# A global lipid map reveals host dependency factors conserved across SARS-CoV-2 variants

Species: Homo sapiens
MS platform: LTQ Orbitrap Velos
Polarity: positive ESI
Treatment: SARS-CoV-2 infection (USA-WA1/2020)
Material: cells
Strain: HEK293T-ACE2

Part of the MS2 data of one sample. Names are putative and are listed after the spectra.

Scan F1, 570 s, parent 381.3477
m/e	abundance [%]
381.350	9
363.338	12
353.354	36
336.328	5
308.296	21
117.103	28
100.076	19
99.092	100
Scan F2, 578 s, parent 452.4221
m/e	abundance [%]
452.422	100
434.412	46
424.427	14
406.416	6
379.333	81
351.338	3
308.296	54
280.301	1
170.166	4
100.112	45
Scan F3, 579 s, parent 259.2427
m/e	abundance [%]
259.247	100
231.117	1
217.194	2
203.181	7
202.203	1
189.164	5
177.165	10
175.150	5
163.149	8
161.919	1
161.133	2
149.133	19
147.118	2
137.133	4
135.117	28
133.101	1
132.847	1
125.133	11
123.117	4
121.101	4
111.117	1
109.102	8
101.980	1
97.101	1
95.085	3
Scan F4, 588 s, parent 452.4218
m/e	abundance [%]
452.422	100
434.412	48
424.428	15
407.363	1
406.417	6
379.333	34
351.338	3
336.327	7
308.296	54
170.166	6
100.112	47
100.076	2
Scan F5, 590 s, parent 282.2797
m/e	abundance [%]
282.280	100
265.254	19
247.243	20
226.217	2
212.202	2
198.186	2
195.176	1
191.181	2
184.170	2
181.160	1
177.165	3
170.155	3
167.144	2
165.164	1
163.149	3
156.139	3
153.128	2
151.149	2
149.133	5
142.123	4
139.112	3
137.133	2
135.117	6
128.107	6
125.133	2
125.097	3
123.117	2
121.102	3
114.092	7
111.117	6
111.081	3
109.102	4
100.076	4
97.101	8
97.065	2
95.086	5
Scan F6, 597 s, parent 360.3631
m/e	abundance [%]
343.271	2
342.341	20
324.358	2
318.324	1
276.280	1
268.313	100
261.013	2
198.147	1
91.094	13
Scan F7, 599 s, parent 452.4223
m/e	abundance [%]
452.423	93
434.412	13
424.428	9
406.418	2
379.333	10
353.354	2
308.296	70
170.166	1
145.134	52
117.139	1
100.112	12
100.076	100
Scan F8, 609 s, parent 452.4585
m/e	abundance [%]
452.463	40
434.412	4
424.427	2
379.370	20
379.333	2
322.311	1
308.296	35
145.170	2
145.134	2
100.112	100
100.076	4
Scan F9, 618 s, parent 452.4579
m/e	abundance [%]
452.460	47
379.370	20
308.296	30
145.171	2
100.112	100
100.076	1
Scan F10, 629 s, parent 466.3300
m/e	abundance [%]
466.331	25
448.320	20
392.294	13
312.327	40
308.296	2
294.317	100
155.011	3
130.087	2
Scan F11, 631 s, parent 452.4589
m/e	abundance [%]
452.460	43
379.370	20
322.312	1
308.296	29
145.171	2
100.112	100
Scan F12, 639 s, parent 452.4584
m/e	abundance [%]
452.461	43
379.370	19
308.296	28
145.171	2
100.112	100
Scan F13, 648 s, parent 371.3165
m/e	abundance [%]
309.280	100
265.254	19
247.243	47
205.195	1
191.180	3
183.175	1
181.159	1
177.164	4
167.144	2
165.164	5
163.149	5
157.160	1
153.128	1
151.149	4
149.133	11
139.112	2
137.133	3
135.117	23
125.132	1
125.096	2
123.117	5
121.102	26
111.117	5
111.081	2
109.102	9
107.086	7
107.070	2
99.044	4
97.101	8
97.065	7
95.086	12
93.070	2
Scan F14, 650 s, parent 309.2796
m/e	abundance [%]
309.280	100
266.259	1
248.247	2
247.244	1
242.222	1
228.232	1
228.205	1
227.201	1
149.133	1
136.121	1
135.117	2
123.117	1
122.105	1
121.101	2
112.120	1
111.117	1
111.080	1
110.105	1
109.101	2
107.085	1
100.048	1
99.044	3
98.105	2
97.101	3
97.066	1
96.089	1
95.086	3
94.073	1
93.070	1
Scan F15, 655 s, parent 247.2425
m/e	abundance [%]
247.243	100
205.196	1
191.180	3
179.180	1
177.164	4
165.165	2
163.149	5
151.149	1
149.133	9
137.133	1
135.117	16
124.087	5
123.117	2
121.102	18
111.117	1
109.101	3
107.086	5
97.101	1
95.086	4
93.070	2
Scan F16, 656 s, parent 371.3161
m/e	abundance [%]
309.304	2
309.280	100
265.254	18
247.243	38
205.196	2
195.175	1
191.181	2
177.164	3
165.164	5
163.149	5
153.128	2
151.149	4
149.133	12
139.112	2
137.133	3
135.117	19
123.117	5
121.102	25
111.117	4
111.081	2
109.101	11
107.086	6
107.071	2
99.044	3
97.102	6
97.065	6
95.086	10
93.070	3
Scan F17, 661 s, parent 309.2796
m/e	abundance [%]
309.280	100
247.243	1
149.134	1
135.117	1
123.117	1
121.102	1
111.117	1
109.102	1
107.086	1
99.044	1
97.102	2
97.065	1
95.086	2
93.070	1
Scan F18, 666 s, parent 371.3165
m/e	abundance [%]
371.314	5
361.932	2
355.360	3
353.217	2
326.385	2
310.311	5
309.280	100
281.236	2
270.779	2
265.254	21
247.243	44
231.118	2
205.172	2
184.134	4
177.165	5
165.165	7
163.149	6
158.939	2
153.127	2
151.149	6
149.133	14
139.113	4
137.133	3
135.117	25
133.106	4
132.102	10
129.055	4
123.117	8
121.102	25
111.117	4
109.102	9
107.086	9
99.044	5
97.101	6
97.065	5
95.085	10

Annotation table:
F1 (381.3477): Ion formula C23H45N2O2+; adduct and structure open.
Peaks: 99.092 C5H11N2+ | 100.076 C5H10NO+ | 117.103 C5H13N2O+ | 308.296 C20H38NO+ | 336.328 C22H42NO+ | 353.354 C22H45N2O+ | 363.338 C23H43N2O+ | 381.350 C23H45N2O2+ precursor
F2 (452.4221): Ion formula C27H54N3O2+; adduct and structure open.
Peaks: 100.112 C6H14N+ | 170.166 C9H20N3+ | 308.296 C20H38NO+ | 379.333 C23H43N2O2+ | 406.416 C26H52N3+ | 424.427 C26H54N3O+ | 434.412 C27H52N3O+ | 452.422 C27H54N3O2+ precursor
F3 (259.2427): Ion formula C19H31+; adduct and structure open.
Peaks: 95.085 C7H11+ | 97.101 C7H13+ | 109.102 C8H13+ | 111.117 C8H15+ | 121.101 C9H13+ | 123.117 C9H15+ | 125.133 C9H17+ | 133.101 C10H13+ | 135.117 C10H15+ | 137.133 C10H17+ | 147.118 C11H15+ | 149.133 C11H17+ | 161.133 C12H17+ | 163.149 C12H19+ | 175.150 C13H19+ | 177.165 C13H21+ | 189.164 C14H21+ | 203.181 C15H23+
F4 (452.4218): Ion formula C27H54N3O2+; adduct and structure open.
Peaks: 100.112 C6H14N+ | 170.166 C9H20N3+ | 308.296 C20H38NO+ | 336.327 C22H42NO+ | 351.338 C22H43N2O+ | 379.333 C23H43N2O2+ | 406.417 C26H52N3+ | 424.428 C26H54N3O+ | 434.412 C27H52N3O+ | 452.422 C27H54N3O2+ precursor
F5 (282.2797): C18H35NO, seen as [M+H]+: FA 18:1 amide. The chain is known only by its carbons and double bonds.
Peaks: 95.086 C7H11+ | 97.065 C6H9O+ | 97.101 C7H13+ | 100.076 C5H10NO+ | 109.102 C8H13+ | 111.081 C7H11O+ | 111.117 C8H15+ | 114.092 C6H12NO+ | 121.102 C9H13+ | 123.117 C9H15+ | 125.097 C8H13O+ | 125.133 C9H17+ | 128.107 C7H14NO+ | 135.117 C10H15+ | 137.133 C10H17+ | 139.112 C9H15O+ | 142.123 C8H16NO+ | 149.133 C11H17+ | 151.149 C11H19+ | 153.128 C10H17O+ | 156.139 C9H18NO+ | 165.164 C12H21+ | 167.144 C11H19O+ | 170.155 C10H20NO+ | 181.160 C12H21O+ | 184.170 C11H22NO+ | 195.176 C13H23O+ | 198.186 C12H24NO+ | 212.202 C13H26NO+ | 226.217 C14H28NO+ | 247.243 C18H31+ | 265.254 C18H33O+ | 282.280 C18H36NO+ precursor
F6 (360.3631): Ion formula C25H46N+; adduct and structure open.
F7 (452.4223): Likely formula C27H53N3O2 ([M+H]+, ion C27H54N3O2+).
Peaks: 100.076 C5H10NO+ | 100.112 C6H14N+ | 145.134 C7H17N2O+ | 308.296 C20H38NO+ | 379.333 C23H43N2O2+ | 424.428 C26H54N3O+ | 434.412 C27H52N3O+ | 452.423 C27H54N3O2+ precursor
F8 (452.4585): Ion formula C28H58N3O+; adduct and structure open.
Peaks: 100.112 C6H14N+ | 308.296 C20H38NO+ | 379.370 C24H47N2O+ | 452.463 C28H58N3O+ precursor
F9 (452.4579): Ion formula C28H58N3O+; adduct and structure open.
Peaks: 100.112 C6H14N+ | 308.296 C20H38NO+ | 379.370 C24H47N2O+ | 452.460 C28H58N3O+ precursor
F10 (466.3300): Likely formula C23H48NO6P ([M+H]+, ion C23H49NO6P+).
Peaks: 294.317 C20H40N+ | 312.327 C20H42NO+ | 392.294 C20H43NO4P+ | 448.320 C23H47NO5P+ | 466.331 C23H49NO6P+ precursor
F11 (452.4589): Ion formula C28H58N3O+; adduct and structure open.
Peaks: 100.112 C6H14N+ | 308.296 C20H38NO+ | 379.370 C24H47N2O+ | 452.460 C28H58N3O+ precursor
F12 (452.4584): Ion formula C28H58N3O+; adduct and structure open.
Peaks: 100.112 C6H14N+ | 308.296 C20H38NO+ | 379.370 C24H47N2O+ | 452.461 C28H58N3O+ precursor
F13 (371.3165): Likely formula C22H42O4 ([M+H]+, ion C22H43O4+).
Peaks: 95.086 C7H11+ | 97.065 C6H9O+ | 97.101 C7H13+ | 99.044 C5H7O2+ | 107.086 C8H11+ | 109.102 C8H13+ | 111.117 C8H15+ | 121.102 C9H13+ | 123.117 C9H15+ | 135.117 C10H15+ | 149.133 C11H17+ | 151.149 C11H19+ | 163.149 C12H19+ | 165.164 C12H21+ | 265.254 C18H33O+ | 309.280 C20H37O2+
Candidates for C22H42O4 [M+H]+, with the chance of each: 2-(2-hydroxyethoxy)ethyl (Z)-octadec-9-enoate, CCCCCCCCC=CCCCCCCCC(=O)OCCOCCO (48%) | none of these (52%)
F14 (309.2796): Ion formula C20H37O2+; adduct and structure open.
Peaks: 93.070 C7H9+ | 95.086 C7H11+ | 97.066 C6H9O+ | 97.101 C7H13+ | 99.044 C5H7O2+ | 107.085 C8H11+ | 109.101 C8H13+ | 111.080 C7H11O+ | 111.117 C8H15+ | 121.101 C9H13+ | 123.117 C9H15+ | 135.117 C10H15+ | 149.133 C11H17+ | 227.201 C14H27O2+ | 309.280 C20H37O2+ precursor
F15 (247.2425): Ion formula C18H31+; adduct and structure open. May be an in-source fragment of F16.
Peaks: 93.070 C7H9+ | 95.086 C7H11+ | 97.101 C7H13+ | 107.086 C8H11+ | 109.101 C8H13+ | 121.102 C9H13+ | 123.117 C9H15+ | 135.117 C10H15+ | 137.133 C10H17+ | 149.133 C11H17+ | 151.149 C11H19+ | 163.149 C12H19+ | 165.165 C12H21+ | 177.164 C13H21+ | 191.180 C14H23+ | 205.196 C15H25+ | 247.243 C18H31+ precursor
F16 (371.3161): Likely formula C22H42O4 ([M+H]+, ion C22H43O4+).
Peaks: 95.086 C7H11+ | 97.065 C6H9O+ | 97.102 C7H13+ | 107.086 C8H11+ | 109.101 C8H13+ | 121.102 C9H13+ | 123.117 C9H15+ | 135.117 C10H15+ | 149.133 C11H17+ | 151.149 C11H19+ | 163.149 C12H19+ | 165.164 C12H21+ | 265.254 C18H33O+ | 309.280 C20H37O2+
Candidates for C22H42O4 [M+H]+, with the chance of each: 2-(2-hydroxyethoxy)ethyl (Z)-octadec-9-enoate, CCCCCCCCC=CCCCCCCCC(=O)OCCOCCO (48%) | none of these (52%)
F17 (309.2796): Ion formula C20H37O2+; adduct and structure open.
Peaks: 93.070 C7H9+ | 95.086 C7H11+ | 97.065 C6H9O+ | 97.102 C7H13+ | 99.044 C5H7O2+ | 107.086 C8H11+ | 109.102 C8H13+ | 111.117 C8H15+ | 121.102 C9H13+ | 123.117 C9H15+ | 135.117 C10H15+ | 149.134 C11H17+ | 247.243 C18H31+ | 309.280 C20H37O2+ precursor
F18 (371.3165): Likely formula C22H42O4 ([M+H]+, ion C22H43O4+).
Peaks: 95.085 C7H11+ | 97.065 C6H9O+ | 97.101 C7H13+ | 99.044 C5H7O2+ | 107.086 C8H11+ | 109.102 C8H13+ | 111.117 C8H15+ | 121.102 C9H13+ | 123.117 C9H15+ | 135.117 C10H15+ | 149.133 C11H17+ | 151.149 C11H19+ | 163.149 C12H19+ | 165.165 C12H21+ | 177.165 C13H21+ | 265.254 C18H33O+ | 309.280 C20H37O2+ | 371.314 C22H43O4+ precursor
Candidates for C22H42O4 [M+H]+, with the chance of each: 2-(2-hydroxyethoxy)ethyl (Z)-octadec-9-enoate, CCCCCCCCC=CCCCCCCCC(=O)OCCOCCO (48%) | none of these (52%)
